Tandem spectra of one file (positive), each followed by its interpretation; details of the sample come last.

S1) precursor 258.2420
55.0549:310[C4H7+] 57.0706:476[C4H9+] 67.0548:165[C5H7+] 69.0705:999[C5H9+] 71.0497:100[C4H7O+] 71.0861:237[C5H11+] 81.0703:282[C6H9+] 83.0860:488[C6H11+] 85.0652:110[C5H9O+] 85.1016:262[C6H13+] 93.0702:97[C7H9+] 95.0858:451[C7H11+] 97.1015:639[C7H13+] 107.0857:108[C8H11+] 109.1013:234[C8H13+] 111.1170:515[C8H15+] 121.1012:147 123.1169:104 125.1324:226[C9H17+] 161.1323:152 179.1427:123 198.2213:300[C13H28N+] 199.2053:251[C13H27O+] 214.1797:180[C12H24NO2+] 223.1690:173 240.1951:201 241.1986:165 258.2422:118[precursor]
Ion formula C15H32NO2+; adduct and structure open. Confidence 1.00. tR 3.5 min.

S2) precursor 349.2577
57.0706:134[C4H9+] 67.0548:185[C5H7+] 69.0704:168[C5H9+] 71.0861:194[C5H11+] 79.0547:118[C6H7+] 81.0703:346[C6H9+] 85.1016:484[C6H13+] 93.0702:243[C7H9+] 95.0858:396[C7H11+] 97.1014:122[C7H13+] 99.0807:189[C6H11O+] 107.0857:176[C8H11+] 109.1012:160[C8H13+] 113.0962:538[C7H13O+] 121.1012:431 133.1011:111[C10H13+] 135.1166:115 139.1115:326[C9H15O+] 141.1271:159[C9H17O+] 147.1165:211[C11H15+] 149.0958:138[C10H13O+] 165.1270:217[C11H17O+] 185.1168:154[C10H17O3+] 203.1275:123[C10H19O4+] 277.2155:718[C18H29O2+] 278.2188:169 295.2261:999[C18H31O3+] 296.2295:261
Ion C18H37O6+, likely [M+H]+ of C18H36O6; structure open. Confidence 0.98. tR 3.5 min.
Structure candidates for C18H36O6 [M+H]+, most likely first: 9,10,12,13-Tetrahydroxyoctadecanoic acid, CCCCCC(O)C(O)CC(O)C(O)CCCCCCCC(=O)O: 34%; Tetrasclerol E, CCCC(O)C(O)CCC(O)C(O)CCCCCCCCC(=O)O: 6%; none of these: 60%

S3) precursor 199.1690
55.0549:228[C4H7+] 57.0706:223[C4H9+] 67.0548:394[C5H7+] 69.0705:331[C5H9+] 71.0497:277[C4H7O+] 81.0703:850[C6H9+] 83.0860:395[C6H11+] 85.0652:380[C5H9O+] 95.0858:999[C7H11+] 97.0650:144[C6H9O+] 97.1014:217[C7H13+] 99.0807:165[C6H11O+] 106.9921:279 107.0857:215[C8H11+] 109.1013:595[C8H13+] 121.1011:204 123.1168:309 125.0025:364 128.1433:455 128.9507:449 141.1384:210 146.9611:204 147.1166:178[C11H15+] 158.0026:263 158.1537:489 163.1479:228[C12H19+] 165.1272:189[C11H17O+] 170.1774:269
Ion formula C12H23O2+; adduct and structure open. Confidence 1.00. tR 3.5 min.

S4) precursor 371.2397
67.0548:26[C5H7+] 71.0496:20[C4H7O+] 72.0813:23 81.0703:27[C6H9+] 85.0651:20[C5H9O+] 89.0601:43[C4H9O2+] 93.0702:35[C7H9+] 95.0495:23[C6H7O+] 95.0859:41[C7H11+] 97.0651:33[C6H9O+] 99.0443:26[C5H7O2+] 99.0807:18[C6H11O+] 105.0701:21[C8H9+] 107.0857:28[C8H11+] 109.1014:29[C8H13+] 111.0443:20[C6H7O2+] 111.0806:31[C7H11O+] 121.1011:31 123.0805:70[C8H11O+] 127.0752:26[C7H11O2+] 131.0856:17[C10H11+] 133.1010:33[C10H13+] 137.0959:22[C9H13O+] 139.0754:23[C8H11O2+] 273.1841:19 291.1946:23 348.1384:21 371.2397:999[precursor]
Ion C18H36NaO6+, likely [M+Na]+ of C18H36O6; structure open. This ion alone may not settle the call. Confidence 0.91. tR 3.5 min.

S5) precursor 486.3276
73.0290:49[C3H5O2+] 80.0549:43 81.0703:58[C6H9+] 87.0444:91[C4H7O2+] 89.0601:999[C4H9O2+] 97.0652:54[C6H9O+] 97.1016:64[C7H13+] 99.0442:84[C5H7O2+] 107.0857:44[C8H11+] 109.0649:72[C7H9O+] 109.1013:49[C8H13+] 111.0805:43[C7H11O+] 121.1009:46 123.0415:50 123.0804:105[C8H11O+] 125.0961:104[C8H13O+] 133.0858:676[C6H13O3+] 139.0749:60[C8H11O2+] 161.0959:53[C11H13O+] 169.1220:745[C10H17O2+] 170.1252:59 177.1119:134[C8H17O4+] 182.1548:41[C11H20NO+] 239.1485:75[C10H23O6+] 283.1745:67[C12H27O7+] 327.2007:141[C14H31O8+]
Ion C22H48NO10+, likely [M+NH4]+ of C22H44O10; structure open. Class: Fatty Acyls. Confidence 0.94. tR 3.3 min.

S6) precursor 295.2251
55.0549:211[C4H7+] 57.0705:238[C4H9+] 67.0549:371[C5H7+] 69.0704:290[C5H9+] 71.0498:211[C4H7O+] 71.0861:320[C5H11+] 79.0547:266[C6H7+] 81.0703:466[C6H9+] 83.0859:212[C6H11+] 85.0652:231[C5H9O+] 89.0601:395 93.0702:369[C7H9+] 95.0494:220[C6H7O+] 95.0858:529[C7H11+] 97.0651:243[C6H9O+] 99.0807:395[C6H11O+] 107.0858:335[C8H11+] 109.1013:402[C8H13+] 121.1012:454 123.0804:443[C8H11O+] 133.1010:308[C10H13+] 135.1166:234 137.0960:260[C9H13O+] 151.1116:356[C10H15O+] 163.1112:210[C11H15O+] 237.0905:686 277.2156:926[C18H29O2+] 295.2258:999[precursor]
Ion formula C18H31O3+; adduct and structure open. Confidence 1.00. tR 3.7 min.

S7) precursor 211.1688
55.0549:274[C4H7+] 57.0706:109[C4H9+] 67.0548:375[C5H7+] 69.0704:300[C5H9+] 71.0497:116[C4H7O+] 79.0547:106[C6H7+] 81.0703:525[C6H9+] 83.0860:405[C6H11+] 91.0546:117[C7H7+] 93.0702:242[C7H9+] 95.0858:999[C7H11+] 97.0651:178[C6H9O+] 97.1014:283[C7H13+] 105.0701:144[C8H9+] 107.0857:168[C8H11+] 109.1013:551[C8H13+] 111.0806:126[C7H11O+] 119.0856:307 121.1012:125 133.1010:334[C10H13+] 135.1167:150 137.0959:119[C9H13O+] 147.1166:153[C11H15+] 149.1323:169[C11H17+] 151.1479:113[C11H19+] 175.1479:596[C13H19+] 193.1584:235[C13H21O+] 211.1690:147[precursor]
Ion formula C13H23O2+; adduct and structure open. Confidence 1.00. tR 3.6 min.

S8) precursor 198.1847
55.0549:379[C4H7+] 57.0342:253[C3H5O+] 57.0706:393[C4H9+] 67.0548:293[C5H7+] 69.0705:481[C5H9+] 71.0497:308[C4H7O+] 81.0703:778[C6H9+] 83.0860:580[C6H11+] 85.0652:401[C5H9O+] 93.0702:250[C7H9+] 95.0859:519[C7H11+] 97.1015:349[C7H13+] 106.9921:485 107.0857:460[C8H11+] 109.1014:282[C8H13+] 121.1011:403 123.1168:318 125.0025:680 128.9506:732 141.1384:534 146.9612:238 158.0027:573 158.1537:999[C9H20NO+] 158.9611:221 163.1478:648[C12H19+] 170.1774:688 181.1585:367[C12H21O+] 198.1850:657[precursor]
Ion formula C12H24NO+; adduct and structure open. Confidence 1.00. tR 3.6 min.

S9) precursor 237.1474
57.0706:167[C4H9+] 59.0498:489[C3H7O+] 69.0705:161[C5H9+] 81.0703:410[C6H9+] 85.0652:205[C5H9O+] 93.0703:205[C7H9+] 95.0494:178[C6H7O+] 95.0859:375[C7H11+] 105.0337:875[C7H5O+] 107.0858:270[C8H11+] 109.1012:317[C8H13+] 119.0856:195[C9H11+] 121.1012:339 123.0805:509[C8H11O+] 133.1009:236[C10H13+] 135.1167:165 137.0958:272[C9H13O+] 145.1009:156[C11H13+] 159.1166:314[C12H15+] 161.1323:294[C12H17+] 163.0750:999[C10H11O2+] 179.1067:293[C11H15O2+] 201.1635:188 205.1219:498[C13H17O2+] 219.1375:191[C14H19O2+] 219.1741:181 220.1455:723[C14H20O2+•] 237.1465:422[precursor]
Ion formula C14H21O3+; adduct and structure open. This ion alone may not settle the call. Confidence 0.97. tR 3.2 min.

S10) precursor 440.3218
57.0342:122[C3H5O+] 59.0498:999[C3H7O+] 69.0705:53[C5H9+] 81.0703:92[C6H9+] 83.0860:46[C6H11+] 89.0601:295[C4H9O2+] 95.0859:64[C7H11+] 97.0651:111[C6H9O+] 115.0754:500[C6H11O2+] 117.0911:306[C6H13O2+] 123.1167:108 133.0858:182[C6H13O3+] 141.1272:185[C9H17O+] 175.1325:112[C9H19O3+] 177.1116:42[C8H17O4+] 195.1225:54[C8H19O5+] 283.1743:72
Ion C21H46NO8+, likely [M+NH4]+ of C21H42O8; structure open. Class: Organooxygen compounds. Confidence 0.93. tR 3.7 min.
Structure candidates for C21H42O8 [M+NH4]+, most likely first: CC(O)COC(C)COC(C)COC(C)COC(C)COC(C)COCC1CO1 (in silico): 10%; CC(=O)COC(C)COC(C)COC(C)COC(C)COC(C)COC(C)CO (in silico): 3%; none of these: 87%

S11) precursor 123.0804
56.9655:333 67.0548:41[C5H7+] 70.0131:186 79.0183:999[C5H3O+] 81.0147:51 81.0703:184[C6H9+] 83.0608:43 88.0235:537 100.0246:53 123.0804:314[precursor]
Ion C8H11O+, likely [M+H]+ of C8H10O; structure open. Confidence 0.99. tR 3.4 min.

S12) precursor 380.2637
57.0342:91[C3H5O+] 59.0499:68[C3H7O+] 67.0548:72[C5H7+] 69.0341:252[C4H5O+] 69.0705:64[C5H9+] 81.0703:119[C6H9+] 87.0445:136[C4H7O2+] 89.0602:85[C4H9O2+] 93.0702:89[C7H9+] 95.0858:74[C7H11+] 97.0651:120[C6H9O+] 99.0807:63[C6H11O+] 109.0648:159[C7H9O+] 109.1013:63[C8H13+] 115.0754:73[C6H11O2+] 121.0648:60[C8H9O+] 121.1012:78 123.0804:181[C8H11O+] 127.0753:246[C7H11O2+] 139.1116:59[C9H15O+] 149.0959:141[C10H13O+] 155.0701:62[C8H11O3+] 173.0807:72[C8H13O4+] 223.1328:83 273.1844:210 291.1948:999[C18H27O3+] 292.1983:215 309.2055:64[C18H29O4+]
Ion C18H38NO7+, likely [M+NH4]+ of C18H34O7; structure open. Confidence 0.90. tR 3.0 min.

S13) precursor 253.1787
55.0550:165[C4H7+] 81.0703:212[C6H9+] 85.0652:189[C5H9O+] 93.0703:220[C7H9+] 95.0858:305[C7H11+] 97.0651:216[C6H9O+] 107.0857:222[C8H11+] 109.0650:181[C7H9O+] 109.1014:363[C8H13+] 111.0442:157 111.0806:206[C7H11O+] 119.0855:207[C9H11+] 121.1013:309 123.0804:370[C8H11O+] 125.0960:146 133.1012:156[C10H13+] 135.0803:155[C9H11O+] 135.1167:147 137.0960:250[C9H13O+] 139.0753:184[C8H11O2+] 151.1115:156 159.1164:217[C12H15+] 179.1065:173[C11H15O2+] 195.1374:212[C12H19O2+] 235.1329:180 235.1688:158[C15H23O2+] 237.1483:153 253.1772:999[precursor]
Level 3: related to the [M+H-H2O]+ ion of 2-Methyl-6-methylidene-9-propan-2-yl-11-oxatricyclo[6.2.1.01,5]undecan-8-ol, C=C1CC2(O)OC3(CC2C(C)C)C(C)CCC13, with +H2O2 (+34.0055 Da). Ion formula C15H25O3+. The scaffold is a hypothesis. tR 2.9 min.

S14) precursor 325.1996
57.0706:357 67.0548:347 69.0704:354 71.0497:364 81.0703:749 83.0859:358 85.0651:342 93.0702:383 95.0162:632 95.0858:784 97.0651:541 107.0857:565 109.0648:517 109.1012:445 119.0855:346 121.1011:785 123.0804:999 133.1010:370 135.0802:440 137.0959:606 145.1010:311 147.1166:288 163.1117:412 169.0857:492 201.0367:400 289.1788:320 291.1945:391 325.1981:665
No confident match or formula. tR 3.7 min.

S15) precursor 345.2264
69.0705:145[C5H9+] 71.0497:192[C4H7O+] 81.0703:446[C6H9+] 85.0652:134[C5H9O+] 93.0703:151[C7H9+] 95.0495:296[C6H7O+] 95.0859:202[C7H11+] 97.0651:221[C6H9O+] 99.0807:167[C6H11O+] 107.0858:206[C8H11+] 109.0650:724[C7H9O+] 109.1014:162[C8H13+] 111.0805:139[C7H11O+] 121.1011:164 123.0804:573[C8H11O+] 125.0960:161[C8H13O+] 131.0854:156[C10H11+] 133.1011:134[C10H13+] 145.1009:144[C11H13+] 149.0959:232[C10H13O+] 159.1165:155[C12H15+] 177.1272:153[C12H17O+] 195.1377:126[C12H19O2+] 237.1481:179 273.1844:197[C18H25O2+] 291.1948:999[C18H27O3+] 292.1985:216 309.2049:137
Ion C18H33O6+, likely [M+H]+ of C18H32O6; structure open. Confidence 0.95. tR 3.4 min.
Structure candidates for C18H32O6 [M+H]+, most likely first: delta14-9-PhytoF, CCC(O)C=CC(O)C1CC(O)C(CCCCCCCC(=O)O)O1: 8%; FA 18:2+4O, CCC(O)C1CC(O)C(C=CC(O)CCCCCCCC(=O)O)O1: 5%; delta14-10-PhytoF, CCC(O)C=CC1OC(C(O)CCCCCCCC(=O)O)CC1O: 4%; none of these: 83%

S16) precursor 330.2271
67.0550:424[C5H7+] 69.0705:371[C5H9+] 71.0498:354[C4H7O+] 74.0970:541 81.0704:731[C6H9+] 83.0860:383[C6H11+] 85.0651:676[C5H9O+] 93.0703:441[C7H9+] 95.0859:901[C7H11+] 97.0651:999[C6H9O+] 99.0808:471[C6H11O+] 105.0702:368[C8H9+] 107.0858:586[C8H11+] 109.0650:368[C7H9O+] 109.1013:814[C8H13+] 111.0807:450[C7H11O+] 113.0598:396[C6H9O2+] 119.0857:506[C9H11+] 121.1011:616 123.0805:749[C8H11O+] 123.1169:436 125.0962:392[C8H13O+] 133.1009:387[C10H13+] 135.1167:483 137.0959:548[C9H13O+] 141.0907:415[C8H13O2+] 155.1062:375[C9H15O2+] 277.1795:521[C17H25O3+]
Ion formula C17H32NO5+; adduct and structure open. Confidence 0.99. tR 3.4 min.

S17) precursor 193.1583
57.0706:114[C4H9+] 67.0548:258[C5H7+] 69.0704:120[C5H9+] 79.0547:111[C6H7+] 81.0703:460[C6H9+] 83.0860:112[C6H11+] 91.0546:159[C7H7+] 93.0702:298[C7H9+] 95.0495:651[C6H7O+] 95.0858:645[C7H11+] 105.0701:189[C8H9+] 107.0857:325[C8H11+] 109.1013:358[C8H13+] 119.0492:228 119.0855:383[C9H11+] 121.1012:324 123.0804:157[C8H11O+] 133.1010:413[C10H13+] 135.1167:258 137.0959:107[C9H13O+] 147.1166:206[C11H15+] 149.0595:228 149.1323:231[C11H17+] 167.0700:811 175.1479:929[C13H19+] 176.1511:156 177.1635:400 193.1584:999[precursor]
Ion formula C13H21O+; adduct and structure open. May be an in-source fragment. Confidence 1.00. tR 3.6 min.

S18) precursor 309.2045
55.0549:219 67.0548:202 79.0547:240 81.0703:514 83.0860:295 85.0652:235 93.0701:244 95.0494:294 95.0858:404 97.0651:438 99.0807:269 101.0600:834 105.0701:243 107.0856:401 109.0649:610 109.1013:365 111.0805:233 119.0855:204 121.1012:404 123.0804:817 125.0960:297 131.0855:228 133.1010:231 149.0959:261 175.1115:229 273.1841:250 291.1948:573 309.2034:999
No confident match or formula. tR 3.3 min.

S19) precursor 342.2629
57.0707:189[C4H9+] 58.0658:999 67.0548:306[C5H7+] 77.0059:224 81.0704:411[C6H9+] 93.0703:145[C7H9+] 95.0162:986 95.0858:454[C7H11+] 97.0650:345[C6H9O+] 97.1015:149[C7H13+] 99.0808:162[C6H11O+] 107.0858:160[C8H11+] 109.1013:335[C8H13+] 111.0805:145[C7H11O+] 119.0857:149[C9H11+] 121.1016:153 123.0803:352[C8H11O+] 123.1168:411 137.0959:158[C9H13O+] 140.1432:172 151.0753:144[C9H11O2+] 163.0753:208[C10H11O2+] 194.9406:180 217.9562:152 289.1796:153 291.1953:234 325.2545:376 342.2630:974[precursor]
Ion formula C19H36NO4+; adduct and structure open. Confidence 0.97. tR 3.3 min.

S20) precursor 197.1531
57.0342:270[C3H5O+] 57.0706:486[C4H9+] 67.0548:397[C5H7+] 69.0704:431[C5H9+] 71.0497:364[C4H7O+] 81.0703:742[C6H9+] 83.0859:377[C6H11+] 85.0651:331[C5H9O+] 93.0701:292[C7H9+] 95.0858:999[C7H11+] 97.0651:365[C6H9O+] 99.0805:235[C6H11O+] 106.9921:739 107.0857:396[C8H11+] 109.1013:471[C8H13+] 121.1011:433 123.0805:308[C8H11O+] 123.1168:238 125.0025:916 135.1165:309 137.1323:240[C10H17+] 158.0026:707 158.1537:421 163.1477:219 176.0131:236 179.1426:310[C12H19O+] 181.1582:224 197.1534:394[precursor]
Ion formula C12H21O2+; adduct and structure open. Confidence 1.00. tR 3.3 min.

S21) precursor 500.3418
89.0600:999[C4H9O2+] 90.0635:43 97.0651:62[C6H9O+] 109.1014:40[C8H13+] 123.0803:81[C8H11O+] 133.0857:632[C6H13O3+] 139.1114:51[C9H15O+] 177.1120:143[C8H17O4+] 183.1376:395[C11H19O2+] 184.1409:50 250.1772:78 283.1744:69 327.2008:226[C14H31O8+] 328.2050:47
Ion C23H50NO10+, likely [M+NH4]+ of C23H46O10; structure open. Confidence 0.92. tR 3.6 min.

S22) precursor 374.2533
55.0550:378[C4H7+] 67.0549:700[C5H7+] 71.0497:477[C4H7O+] 81.0703:640[C6H9+] 83.0859:354[C6H11+] 85.0652:551[C5H9O+] 93.0703:538[C7H9+] 95.0859:946[C7H11+] 97.0650:999[C6H9O+] 99.0443:513[C5H7O2+] 101.0601:461[C5H9O2+] 107.0857:584[C8H11+] 109.0650:459[C7H9O+] 109.1014:627[C8H13+] 111.0442:421[C6H7O2+] 111.0806:762[C7H11O+] 113.0599:834[C6H9O2+] 115.0755:546[C6H11O2+] 119.0857:379[C9H11+] 121.1012:717 123.0804:853[C8H11O+] 125.0961:534[C8H13O+] 135.0803:468[C9H11O+] 135.1168:391 137.0959:674[C9H13O+] 141.0907:398[C8H13O2+] 153.0910:421[C9H13O2+] 193.1222:373[C12H17O2+]
Ion formula C19H36NO6+; adduct and structure open. Confidence 0.93. tR 3.4 min.

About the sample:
MS platform: Q Exactive
Study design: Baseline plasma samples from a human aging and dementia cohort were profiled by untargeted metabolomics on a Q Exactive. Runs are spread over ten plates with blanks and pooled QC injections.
Run type: blank
Dataset: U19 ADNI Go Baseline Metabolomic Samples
Tags: plasma
MassIVE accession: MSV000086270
